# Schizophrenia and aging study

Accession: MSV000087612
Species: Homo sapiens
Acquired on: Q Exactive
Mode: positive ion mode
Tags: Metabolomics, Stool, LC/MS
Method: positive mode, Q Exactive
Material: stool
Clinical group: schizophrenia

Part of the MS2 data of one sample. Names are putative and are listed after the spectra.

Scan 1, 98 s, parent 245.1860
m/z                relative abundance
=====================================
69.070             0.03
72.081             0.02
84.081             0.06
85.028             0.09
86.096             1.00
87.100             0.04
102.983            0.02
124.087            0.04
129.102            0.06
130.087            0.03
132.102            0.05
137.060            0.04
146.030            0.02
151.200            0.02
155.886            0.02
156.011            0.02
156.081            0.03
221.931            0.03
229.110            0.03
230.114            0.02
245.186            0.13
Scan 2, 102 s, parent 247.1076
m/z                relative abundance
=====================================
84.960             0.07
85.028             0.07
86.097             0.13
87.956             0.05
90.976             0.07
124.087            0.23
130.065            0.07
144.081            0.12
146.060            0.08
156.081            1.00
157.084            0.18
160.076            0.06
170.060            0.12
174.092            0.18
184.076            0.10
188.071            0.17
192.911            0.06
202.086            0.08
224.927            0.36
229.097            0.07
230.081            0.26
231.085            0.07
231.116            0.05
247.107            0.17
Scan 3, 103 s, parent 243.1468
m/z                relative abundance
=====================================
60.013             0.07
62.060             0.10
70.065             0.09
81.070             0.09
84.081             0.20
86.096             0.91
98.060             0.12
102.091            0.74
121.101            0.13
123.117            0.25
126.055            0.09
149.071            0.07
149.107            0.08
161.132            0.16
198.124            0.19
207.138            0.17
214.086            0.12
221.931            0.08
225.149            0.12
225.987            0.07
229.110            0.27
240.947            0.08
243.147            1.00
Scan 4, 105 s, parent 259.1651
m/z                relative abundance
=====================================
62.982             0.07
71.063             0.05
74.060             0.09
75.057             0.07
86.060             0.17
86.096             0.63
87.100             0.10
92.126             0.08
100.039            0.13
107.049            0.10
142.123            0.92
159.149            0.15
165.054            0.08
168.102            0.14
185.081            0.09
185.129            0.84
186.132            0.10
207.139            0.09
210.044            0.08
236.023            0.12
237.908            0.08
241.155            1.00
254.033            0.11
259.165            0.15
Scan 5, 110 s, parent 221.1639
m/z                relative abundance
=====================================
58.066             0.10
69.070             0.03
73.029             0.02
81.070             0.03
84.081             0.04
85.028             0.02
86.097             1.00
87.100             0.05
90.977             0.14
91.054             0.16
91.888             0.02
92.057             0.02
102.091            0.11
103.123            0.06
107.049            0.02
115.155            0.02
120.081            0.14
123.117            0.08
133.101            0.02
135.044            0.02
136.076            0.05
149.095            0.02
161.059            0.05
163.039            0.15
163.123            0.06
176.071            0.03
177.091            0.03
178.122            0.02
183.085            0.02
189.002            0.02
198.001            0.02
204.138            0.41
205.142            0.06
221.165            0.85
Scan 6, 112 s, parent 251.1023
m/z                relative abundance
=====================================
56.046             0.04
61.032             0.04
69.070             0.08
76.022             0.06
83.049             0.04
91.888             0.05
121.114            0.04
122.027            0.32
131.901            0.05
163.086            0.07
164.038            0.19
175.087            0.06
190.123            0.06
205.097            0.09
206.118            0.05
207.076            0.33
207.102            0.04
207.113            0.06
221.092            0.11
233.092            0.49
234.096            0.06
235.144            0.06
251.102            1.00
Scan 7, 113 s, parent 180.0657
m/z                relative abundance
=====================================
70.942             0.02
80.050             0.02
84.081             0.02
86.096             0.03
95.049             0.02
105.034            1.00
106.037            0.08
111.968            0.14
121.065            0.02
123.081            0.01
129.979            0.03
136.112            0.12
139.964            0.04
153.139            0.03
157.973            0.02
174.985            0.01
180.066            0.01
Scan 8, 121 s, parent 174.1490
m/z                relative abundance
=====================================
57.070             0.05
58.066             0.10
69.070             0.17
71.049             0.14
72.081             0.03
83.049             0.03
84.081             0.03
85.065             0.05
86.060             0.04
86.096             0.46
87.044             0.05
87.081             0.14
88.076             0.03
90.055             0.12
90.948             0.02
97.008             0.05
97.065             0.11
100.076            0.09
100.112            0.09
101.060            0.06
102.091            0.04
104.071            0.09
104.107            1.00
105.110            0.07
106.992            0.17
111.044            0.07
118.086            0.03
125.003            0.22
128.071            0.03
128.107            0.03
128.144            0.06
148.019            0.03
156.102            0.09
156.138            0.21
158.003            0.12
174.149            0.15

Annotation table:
1 (245.1860): C12H24N2O3, [M+H]+: Leucylleucine or an isomer (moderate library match). CC(C)CC(N)C(=O)NC(CC(C)C)C(=O)O Could also be H-Leu-Ile-OH (CCC(C)C(NC(=O)C(N)CC(C)C)C(=O)O).
Peak formulas, by exact mass: 245.186 C12H25N2O3+ (precursor); 132.102 C6H14NO2+; 129.102 C6H13N2O+; 86.096 C5H12N+; 84.081 C5H10N+; 72.081 C4H10N+
2 (247.1076): C13H15N2O3+; most likely C13H14N2O3 as [M+H]+. No structure assigned.
Possible structures for C13H14N2O3 [M+H]+ (probability): O=C(O)C1Cc2c([nH]c3ccccc23)C(CO)N1, p=0.28; N-Acetyltryptophan, CC(=O)NC(Cc1c[nH]c2ccccc12)C(=O)O, p=0.04; other, p=0.68
Peak formulas, by exact mass: 247.107 C13H15N2O3+ (precursor); 230.081 C13H12NO3+ (NH3 lost); 229.097 C13H13N2O2+ (H2O lost); 202.086 C12H12NO2+ (CH3NO lost); 188.071 C11H10NO2+ (C2H5NO lost); 184.076 C12H10NO+ (CH5NO2 lost); 174.092 C11H12NO+ (C2H3NO2 lost); 170.060 C11H8NO+ (C2H7NO2 lost); 160.076 C10H10NO+ (C3H5NO2 lost); 156.081 C11H10N+ (C2H5NO3 lost); 146.060 C9H8NO+; 144.081 C10H10N+; 130.065 C9H8N+; 85.028 C4H5O2+
3 (243.1468): C13H20N2NaO+; most likely C13H20N2O as [M+Na]+. No structure assigned. Class: Benzene and substituted derivatives. This ion alone may not settle the call. Confidence 0.92.
Peak formulas, by exact mass: 243.147 C13H20N2NaO+ (precursor); 161.132 C12H17+ (CH3N2NaO lost); 149.107 C9H13N2+ (C4H7NaO lost); 149.071 C8H9N2O+ (C5H11Na lost); 123.117 C9H15+; 121.101 C9H13+; 102.091 C5H12NO+; 98.060 C5H8NO+; 86.096 C5H12N+; 84.081 C5H10N+; 81.070 C6H9+; 70.065 C4H8N+; 62.060 C2H8NO+
4 (259.1651): C12H23N2O4+; most likely C12H22N2O4 as [M+H]+. No structure assigned. Class: Carboxylic acids and derivatives. Confidence 0.97.
Possible structures for C12H22N2O4 [M+H]+ (probability): CCC(=O)NCCCCCNC(=O)CCC(=O)O (in silico), p=0.22; other, p=0.78
Peak formulas, by exact mass: 259.165 C12H23N2O4+ (precursor); 241.155 C12H21N2O3+ (H2O lost); 185.129 C9H17N2O2+ (C3H6O2 lost); 185.081 C9H13O4+ (C3H10N2 lost); 168.102 C9H14NO2+ (C3H9NO2 lost); 159.149 C8H19N2O+; 142.123 C8H16NO+; 107.049 C7H7O+; 100.039 C4H6NO2+; 86.096 C5H12N+; 86.060 C4H8NO+; 74.060 C3H8NO+
5 (221.1639): C13H21N2O+; most likely C13H20N2O as [M+H]+. No structure assigned. Class: Benzene and substituted derivatives.
Possible structures for C13H20N2O [M+H]+ (probability): N-(5-aminopentyl)-2-phenylacetamide, NCCCCCNC(=O)Cc1ccccc1 (in silico), p=0.23; other, p=0.77
Peak formulas, by exact mass: 221.165 C13H21N2O+ (precursor); 204.138 C13H18NO+ (NH3 lost); 163.123 C10H15N2+ (C3H6O lost); 136.076 C8H10NO+ (C5H11N lost); 123.117 C9H15+ (C4H6N2O lost); 120.081 C8H10N+; 103.123 C5H15N2+; 102.091 C5H12NO+; 91.054 C7H7+; 86.097 C5H12N+; 58.066 C3H8N+
6 (251.1023): Composition C12H15N2O4+; not identified further. Confidence 0.99.
Peak formulas, by exact mass: 251.102 C12H15N2O4+ (precursor); 233.092 C12H13N2O3+ (H2O lost); 221.092 C11H13N2O3+ (CH2O lost); 207.113 C11H15N2O2+ (CO2 lost); 207.076 C10H11N2O3+ (C2H4O lost); 205.097 C11H13N2O2+ (CH2O2 lost); 175.087 C10H11N2O+ (C2H4O3 lost); 163.086 C9H11N2O+ (C3H4O3 lost); 83.049 C5H7O+; 69.070 C5H9+
7 (180.0657): Composition C9H10NO3+; not identified further. Class: Benzene and substituted derivatives.
Peak formulas, by exact mass: 180.066 C9H10NO3+ (precursor); 105.034 C7H5O+ (C2H5NO2 lost)
8 (174.1490): C9H20NO2+; most likely C9H19NO2 as [M+H]+. No structure assigned. Class: Fatty Acyls. Confidence 0.96.
Possible structures for C9H19NO2 [M+H]+ (probability): N-(5-hydroxypentyl)butanamide, CCCC(=O)NCCCCCO, p=0.48; N-(5-hydroxypentyl)-2-methylpropanamide, CC(C)C(=O)NCCCCCO, p=0.13; other, p=0.39
Peak formulas, by exact mass: 174.149 C9H20NO2+ (precursor); 156.138 C9H18NO+ (H2O lost); 128.144 C8H18N+ (CH2O2 lost); 104.107 C5H14NO+ (C4H6O lost); 104.071 C4H10NO2+ (C5H10 lost); 102.091 C5H12NO+ (C4H8O lost); 101.060 C5H9O2+ (C4H11N lost); 100.112 C6H14N+ (C3H6O2 lost); 100.076 C5H10NO+ (C4H10O lost); 97.065 C6H9O+ (C3H11NO lost); 90.055 C3H8NO2+ (C6H12 lost); 87.081 C5H11O+ (C4H9NO lost); 87.044 C4H7O2+ (C5H13N lost); 86.096 C5H12N+ (C4H8O2 lost); 85.065 C5H9O+ (C4H11NO lost); 71.049 C4H7O+; 69.070 C5H9+; 58.066 C3H8N+; 57.070 C4H9+
